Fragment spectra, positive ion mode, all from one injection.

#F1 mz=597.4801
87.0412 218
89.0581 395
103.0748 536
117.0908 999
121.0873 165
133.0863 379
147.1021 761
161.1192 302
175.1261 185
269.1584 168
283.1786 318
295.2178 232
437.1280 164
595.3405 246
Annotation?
Lauryl diethanolamide, CCCCCCCCCCCC(=O)N(CCO)CCO or a close isomer (C16H33NO3, [2M+Na]+). Likely class: Fatty Acyls. This ion alone may not settle the call. Confidence 0.92. RT 5.3 min.

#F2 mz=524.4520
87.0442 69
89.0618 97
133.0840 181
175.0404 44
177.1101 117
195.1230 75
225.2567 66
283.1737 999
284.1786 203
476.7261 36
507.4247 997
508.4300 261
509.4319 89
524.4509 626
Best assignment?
Ion C28H62NO7+, likely [M+NH4]+ of C28H58O7; structure open. Likely class: Organooxygen compounds. Confidence 0.94. RT 7.9 min.
Candidates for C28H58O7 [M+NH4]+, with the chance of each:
CCCCCCCCCCCCCCCCOCCOCCOCCOCCOCCOCCO 52%
other 48%

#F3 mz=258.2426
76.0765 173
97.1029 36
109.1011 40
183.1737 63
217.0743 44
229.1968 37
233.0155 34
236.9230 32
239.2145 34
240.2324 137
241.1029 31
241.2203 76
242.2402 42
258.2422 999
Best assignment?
Ion C15H32NO2+, likely [M+H]+ of C15H31NO2; structure open. Confidence 0.94. RT 5.5 min.
Candidates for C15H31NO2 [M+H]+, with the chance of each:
Lauric isopropanolamide, CCCCCCCCCCCC(=O)NCC(C)O 18%
NAE 13:0, CCCCCCCCCCCCC(=O)NCCO 17%
N-(3-hydroxypropyl)dodecanamide, CCCCCCCCCCCC(=O)NCCCO 7%
other 58%

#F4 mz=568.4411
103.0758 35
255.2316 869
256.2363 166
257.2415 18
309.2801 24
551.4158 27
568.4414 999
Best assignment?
Ion C29H62NO9+, likely [M+NH4]+ of C29H58O9; structure open. Confidence 0.98. RT 7.5 min.
Candidates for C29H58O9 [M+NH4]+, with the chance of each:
CCCCCCCCCCCCCC(=O)OCCOCCOCCOCCOCCOCCOCCOC (in silico) 21%
other 79%

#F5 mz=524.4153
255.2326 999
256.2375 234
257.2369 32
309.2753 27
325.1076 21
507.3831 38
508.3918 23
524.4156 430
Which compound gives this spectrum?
Ion C27H58NO8+, likely [M+NH4]+ of C27H54O8; structure open. Likely class: Fatty Acyls. Confidence 0.97. RT 7.5 min.
Candidates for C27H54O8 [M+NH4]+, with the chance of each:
CCCCCCCCCCCCCC(=O)OCCOCCOCCOCCOCCOCCOC (in silico) 23%
other 77%

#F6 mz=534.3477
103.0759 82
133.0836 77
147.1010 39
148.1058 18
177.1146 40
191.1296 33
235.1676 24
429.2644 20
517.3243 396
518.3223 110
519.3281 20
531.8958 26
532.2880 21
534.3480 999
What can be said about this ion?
Composition C23H52NO12+; not identified further. Likely class: Organooxygen compounds. Confidence 0.97. RT 3.1 min.

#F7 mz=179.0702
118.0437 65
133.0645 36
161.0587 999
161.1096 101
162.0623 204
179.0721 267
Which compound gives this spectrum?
Ion C10H11O3+, likely [M+H]+ of C10H10O3; structure open. Confidence 0.95. RT 7.2 min.
Candidates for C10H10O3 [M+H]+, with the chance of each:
Mellein, CC1Cc2cccc(O)c2C(=O)O1 14%
4-Methoxycinnamic acid, COc1ccc(C=CC(=O)O)cc1 4%
7-methoxy-2-methylidene-3H-1-benzofuran-3-ol, C=C1Oc2c(OC)cccc2C1O 3%
other 79%

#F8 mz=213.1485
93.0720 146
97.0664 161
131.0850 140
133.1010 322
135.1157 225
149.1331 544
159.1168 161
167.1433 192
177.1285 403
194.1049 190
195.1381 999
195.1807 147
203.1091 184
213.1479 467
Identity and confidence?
Composition C12H21O3+; not identified further. Confidence 1.00. RT 4.2 min.

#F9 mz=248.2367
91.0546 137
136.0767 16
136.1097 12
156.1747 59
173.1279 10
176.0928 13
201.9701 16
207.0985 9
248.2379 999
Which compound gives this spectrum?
Composition C17H30N+; not identified further. Likely class: Benzene and substituted derivatives. Confidence 0.93. RT 4.4 min.

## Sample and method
Organism: Homo sapiens
Acquired on: maXis
Preparation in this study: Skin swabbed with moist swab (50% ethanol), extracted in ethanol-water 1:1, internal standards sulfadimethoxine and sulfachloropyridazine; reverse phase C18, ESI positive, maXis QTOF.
Sample metadata: material: facial skin swab; method: C18 reverse phase, ESI positive, maXis; extract: ethanol-water 1:1; clinical group: healthy
Dataset: Shiseido skin samples
Repository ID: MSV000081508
